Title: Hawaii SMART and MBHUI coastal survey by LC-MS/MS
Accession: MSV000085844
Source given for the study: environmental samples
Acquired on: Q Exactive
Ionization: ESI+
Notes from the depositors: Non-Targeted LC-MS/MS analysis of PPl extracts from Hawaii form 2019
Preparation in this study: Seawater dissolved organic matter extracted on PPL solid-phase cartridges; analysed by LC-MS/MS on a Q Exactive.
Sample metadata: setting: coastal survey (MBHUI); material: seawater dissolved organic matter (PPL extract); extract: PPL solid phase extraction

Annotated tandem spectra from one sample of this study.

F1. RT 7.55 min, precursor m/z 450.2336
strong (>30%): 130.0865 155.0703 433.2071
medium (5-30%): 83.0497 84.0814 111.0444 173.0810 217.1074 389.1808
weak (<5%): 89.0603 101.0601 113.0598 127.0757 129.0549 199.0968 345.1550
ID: Assigned ions: 433.2071 C20H33O10+, 155.0703 C8H11O3+. Ion formula C20H36NO10+; adduct and structure open.

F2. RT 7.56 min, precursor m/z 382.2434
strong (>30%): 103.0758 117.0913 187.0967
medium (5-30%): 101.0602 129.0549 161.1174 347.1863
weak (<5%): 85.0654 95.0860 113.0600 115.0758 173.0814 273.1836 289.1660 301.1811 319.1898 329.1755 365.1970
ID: Assigned ions: 187.0967 C9H15O4+, 161.1174 C8H17O3+, 129.0549 C6H9O3+, 117.0913 C6H13O2+, 103.0758 C5H11O2+, 101.0602 C5H9O2+. Likely formula C17H32O8 ([M+NH4]+, ion C17H36NO8+).

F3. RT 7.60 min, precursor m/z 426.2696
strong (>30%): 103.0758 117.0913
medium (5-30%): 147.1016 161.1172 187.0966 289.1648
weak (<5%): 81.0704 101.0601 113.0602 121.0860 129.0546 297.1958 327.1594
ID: Main product ions: 161.1172 C8H17O3+, 117.0913 C6H13O2+, 103.0758 C5H11O2+. Likely formula C19H36O9 ([M+NH4]+, ion C19H40NO9+).

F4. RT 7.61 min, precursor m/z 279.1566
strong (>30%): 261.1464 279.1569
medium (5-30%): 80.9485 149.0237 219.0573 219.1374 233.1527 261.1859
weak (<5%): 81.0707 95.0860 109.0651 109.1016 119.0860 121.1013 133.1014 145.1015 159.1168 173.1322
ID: Fragment formulas: 261.1464 C14H22NaO3+, 233.1527 C13H22NaO2+. Likely formula C14H24O4 ([M+Na]+, ion C14H24NaO4+).

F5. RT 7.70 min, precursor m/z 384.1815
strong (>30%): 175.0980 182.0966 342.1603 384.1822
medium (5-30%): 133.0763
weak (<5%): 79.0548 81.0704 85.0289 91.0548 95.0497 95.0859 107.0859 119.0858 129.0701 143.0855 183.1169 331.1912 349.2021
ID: Likely formula C23H21N5O ([M+H]+, ion C23H22N5O+).

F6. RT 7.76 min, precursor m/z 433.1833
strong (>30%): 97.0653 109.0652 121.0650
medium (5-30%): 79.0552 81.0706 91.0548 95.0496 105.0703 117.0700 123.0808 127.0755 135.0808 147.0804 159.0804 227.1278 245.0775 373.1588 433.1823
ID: Likely formula C21H30O8 ([M+Na]+, ion C21H30NaO8+).

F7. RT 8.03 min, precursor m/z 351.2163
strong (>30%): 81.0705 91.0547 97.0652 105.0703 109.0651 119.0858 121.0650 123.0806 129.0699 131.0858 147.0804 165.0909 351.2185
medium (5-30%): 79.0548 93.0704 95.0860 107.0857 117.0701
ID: Likely formula C20H30O5 ([M+H]+, ion C20H31O5+).
Possible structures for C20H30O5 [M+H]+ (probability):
  prostaglandin H3, CCC=CCC(O)C=CC1C2CC(OO2)C1CC=CCCCC(=O)O (0.05)
  TXA3, CCC=CCC(O)C=CC1OC2CC(O2)C1CC=CCCCC(=O)O (0.04)
  not listed (0.91)

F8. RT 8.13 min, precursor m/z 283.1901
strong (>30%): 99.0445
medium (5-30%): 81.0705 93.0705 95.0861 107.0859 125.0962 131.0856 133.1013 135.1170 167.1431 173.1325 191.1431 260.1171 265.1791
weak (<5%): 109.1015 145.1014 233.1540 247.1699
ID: Likely formula C16H26O4 ([M+H]+, ion C16H27O4+).

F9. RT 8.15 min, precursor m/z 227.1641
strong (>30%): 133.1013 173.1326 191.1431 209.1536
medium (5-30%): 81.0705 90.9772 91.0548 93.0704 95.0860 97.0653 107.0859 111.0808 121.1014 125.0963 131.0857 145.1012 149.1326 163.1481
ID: Ion formula C13H23O3+; adduct and structure open.

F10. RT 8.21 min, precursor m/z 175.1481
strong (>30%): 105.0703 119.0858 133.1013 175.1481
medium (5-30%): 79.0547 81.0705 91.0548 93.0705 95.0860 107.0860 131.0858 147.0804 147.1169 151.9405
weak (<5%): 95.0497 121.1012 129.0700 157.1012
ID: Fragments: 147.1169 C11H15+, 133.1013 C10H13+, 119.0858 C9H11+, 105.0703 C8H9+, 93.0705 C7H9+, 91.0548 C7H7+. Ion formula C13H19+; adduct and structure open. Possibly formed in the source.

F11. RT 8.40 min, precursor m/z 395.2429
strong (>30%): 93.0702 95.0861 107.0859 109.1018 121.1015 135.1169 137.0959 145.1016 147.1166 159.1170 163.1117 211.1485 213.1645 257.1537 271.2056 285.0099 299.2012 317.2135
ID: Likely formula C22H34O6 ([M+H]+, ion C22H35O6+).

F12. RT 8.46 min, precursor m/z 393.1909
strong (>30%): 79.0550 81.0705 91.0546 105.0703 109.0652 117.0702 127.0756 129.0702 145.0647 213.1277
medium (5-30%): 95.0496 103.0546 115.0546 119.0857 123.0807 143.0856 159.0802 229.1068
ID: Likely formula C21H28O7 ([M+H]+, ion C21H29O7+).

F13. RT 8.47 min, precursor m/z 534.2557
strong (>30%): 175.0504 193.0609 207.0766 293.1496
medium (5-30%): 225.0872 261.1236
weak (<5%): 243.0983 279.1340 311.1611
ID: Likely formula C25H32N4O8 ([M+NH4]+, ion C25H36N5O8+).
Possible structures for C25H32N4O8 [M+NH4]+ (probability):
  COC(=O)Nc1cc(NC(=O)OCC(C)(C)COC(=O)Nc2ccc(C)c(NC(=O)OC)c2)ccc1C (in silico) (0.12)
  COC(=O)Nc1ccc(C)c(NC(=O)OCC(C)(C)COC(=O)Nc2cc(NC(=O)OC)ccc2C)c1 (in silico) (0.06)
  not listed (0.82)

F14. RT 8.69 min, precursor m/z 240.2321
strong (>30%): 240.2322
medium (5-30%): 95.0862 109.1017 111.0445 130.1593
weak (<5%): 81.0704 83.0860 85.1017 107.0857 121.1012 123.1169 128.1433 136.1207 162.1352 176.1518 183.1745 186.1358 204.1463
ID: Ion formula C15H30NO+; adduct and structure open. Possibly formed in the source.

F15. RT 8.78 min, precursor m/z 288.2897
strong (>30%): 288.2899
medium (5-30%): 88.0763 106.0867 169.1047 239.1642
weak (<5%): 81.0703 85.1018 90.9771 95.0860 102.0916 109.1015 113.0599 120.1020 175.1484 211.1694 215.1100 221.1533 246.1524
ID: Peaks explained: 109.1015 C8H13+, 95.0860 C7H11+, 85.1018 C6H13+, 81.0703 C6H9+. Ion formula C17H38NO2+; adduct and structure open.

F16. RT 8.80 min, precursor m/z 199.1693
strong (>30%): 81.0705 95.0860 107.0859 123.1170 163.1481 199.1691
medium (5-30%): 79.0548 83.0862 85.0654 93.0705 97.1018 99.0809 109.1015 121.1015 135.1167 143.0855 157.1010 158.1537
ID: Ion formula C12H23O2+; adduct and structure open.

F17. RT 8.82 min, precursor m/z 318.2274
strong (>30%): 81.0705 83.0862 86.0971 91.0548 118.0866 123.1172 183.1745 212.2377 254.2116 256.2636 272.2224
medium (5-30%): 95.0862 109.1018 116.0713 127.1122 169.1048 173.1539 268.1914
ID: Likely formula C16H31NO5 ([M+H]+, ion C16H32NO5+).

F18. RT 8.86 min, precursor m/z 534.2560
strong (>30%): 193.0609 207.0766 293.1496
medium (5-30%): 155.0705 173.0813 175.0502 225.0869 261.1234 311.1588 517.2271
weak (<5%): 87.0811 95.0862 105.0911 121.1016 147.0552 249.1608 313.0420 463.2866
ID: Assigned ions: 207.0766 C10H11N2O3+, 193.0609 C9H9N2O3+, 175.0502 C9H7N2O2+, 173.0813 C8H13O4+. Likely formula C25H32N4O8 ([M+NH4]+, ion C25H36N5O8+).
Possible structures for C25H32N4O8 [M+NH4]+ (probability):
  COC(=O)Nc1cc(NC(=O)OCC(C)(C)COC(=O)Nc2ccc(C)c(NC(=O)OC)c2)ccc1C (in silico) (0.12)
  COC(=O)Nc1ccc(C)c(NC(=O)OCC(C)(C)COC(=O)Nc2cc(NC(=O)OC)ccc2C)c1 (in silico) (0.06)
  not listed (0.82)

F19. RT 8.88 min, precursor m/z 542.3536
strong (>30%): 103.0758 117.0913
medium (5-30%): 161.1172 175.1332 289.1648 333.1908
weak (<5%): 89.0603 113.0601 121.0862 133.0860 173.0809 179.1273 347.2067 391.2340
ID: Likely formula C25H48O11 ([M+NH4]+, ion C25H52NO11+).

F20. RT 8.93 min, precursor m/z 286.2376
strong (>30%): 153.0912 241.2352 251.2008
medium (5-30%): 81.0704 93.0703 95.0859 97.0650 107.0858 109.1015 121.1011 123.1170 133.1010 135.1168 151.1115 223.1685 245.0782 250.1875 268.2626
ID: Ion formula C16H32NO3+; adduct and structure open.

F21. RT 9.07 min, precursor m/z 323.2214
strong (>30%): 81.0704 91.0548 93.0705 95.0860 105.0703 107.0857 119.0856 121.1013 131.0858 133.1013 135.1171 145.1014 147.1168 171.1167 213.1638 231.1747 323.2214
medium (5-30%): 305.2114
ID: Peaks explained: 231.1747 C16H23O+, 147.1168 C11H15+, 133.1013 C10H13+. Ion formula C19H31O4+; adduct and structure open.

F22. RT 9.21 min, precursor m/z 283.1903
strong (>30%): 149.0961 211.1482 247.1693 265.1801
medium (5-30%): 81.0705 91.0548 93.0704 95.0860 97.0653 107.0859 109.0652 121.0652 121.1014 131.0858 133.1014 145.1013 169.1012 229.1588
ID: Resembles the [M+H-H2O]+ spectrum of FA 18:2;O3 (m/z 311.2217); the precursor differs by -C2H4. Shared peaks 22, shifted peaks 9. That gives C16H27O4+. Treat the relationship as a lead only.

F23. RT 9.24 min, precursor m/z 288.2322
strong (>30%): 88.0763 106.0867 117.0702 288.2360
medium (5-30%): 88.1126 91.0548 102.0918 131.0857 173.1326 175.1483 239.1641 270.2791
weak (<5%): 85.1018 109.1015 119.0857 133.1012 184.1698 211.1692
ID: Fragment formulas: 117.0702 C9H9+, 88.0763 C4H10NO+. Ion formula C19H30NO+; adduct and structure open.

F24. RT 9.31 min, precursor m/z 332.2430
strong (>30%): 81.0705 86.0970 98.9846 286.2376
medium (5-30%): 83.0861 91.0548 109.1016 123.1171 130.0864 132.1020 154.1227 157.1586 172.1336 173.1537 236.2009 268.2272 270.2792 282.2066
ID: Likely formula C17H33NO5 ([M+H]+, ion C17H34NO5+).

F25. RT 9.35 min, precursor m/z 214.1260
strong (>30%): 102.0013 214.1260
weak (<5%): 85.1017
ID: Best structure, with high confidence: Octhilinone, CCCCCCCCn1sccc1=O (C11H19NOS, [M+H]+).
Possible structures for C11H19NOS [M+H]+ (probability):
  Octhilinone, CCCCCCCCn1sccc1=O (0.93)
  not listed (0.07)

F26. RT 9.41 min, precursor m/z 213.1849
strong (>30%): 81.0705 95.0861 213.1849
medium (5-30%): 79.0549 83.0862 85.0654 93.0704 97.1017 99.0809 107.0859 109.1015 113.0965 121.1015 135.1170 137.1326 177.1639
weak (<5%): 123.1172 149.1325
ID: Likely formula C13H24O2 ([M+H]+, ion C13H25O2+).

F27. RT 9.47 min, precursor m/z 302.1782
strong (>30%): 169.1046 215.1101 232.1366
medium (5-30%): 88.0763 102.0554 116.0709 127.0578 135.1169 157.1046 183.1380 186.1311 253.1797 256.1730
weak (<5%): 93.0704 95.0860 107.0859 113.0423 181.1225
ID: Likely formula C15H27NO3S ([M+H]+, ion C15H28NO3S+).

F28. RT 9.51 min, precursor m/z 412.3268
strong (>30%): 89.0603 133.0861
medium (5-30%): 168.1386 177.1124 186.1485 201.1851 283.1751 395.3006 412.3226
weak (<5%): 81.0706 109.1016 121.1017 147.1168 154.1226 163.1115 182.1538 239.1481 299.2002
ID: Fragment formulas: 133.0861 C6H13O3+, 89.0603 C4H9O2+. Likely formula C20H42O7 ([M+NH4]+, ion C20H46NO7+). Class: Organooxygen compounds.
Possible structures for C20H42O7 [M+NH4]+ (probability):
  CCCCCCCCOCCOCCOCCOCCOCCOCCO (0.43)
  CCCCC(CC)COCCOCCOCCOCCOCCOCCO (0.03)
  not listed (0.54)

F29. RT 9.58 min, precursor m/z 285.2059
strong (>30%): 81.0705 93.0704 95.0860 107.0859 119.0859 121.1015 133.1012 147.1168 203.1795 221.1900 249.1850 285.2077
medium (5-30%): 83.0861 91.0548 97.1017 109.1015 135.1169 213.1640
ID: Ion formula C16H29O4+; adduct and structure open.
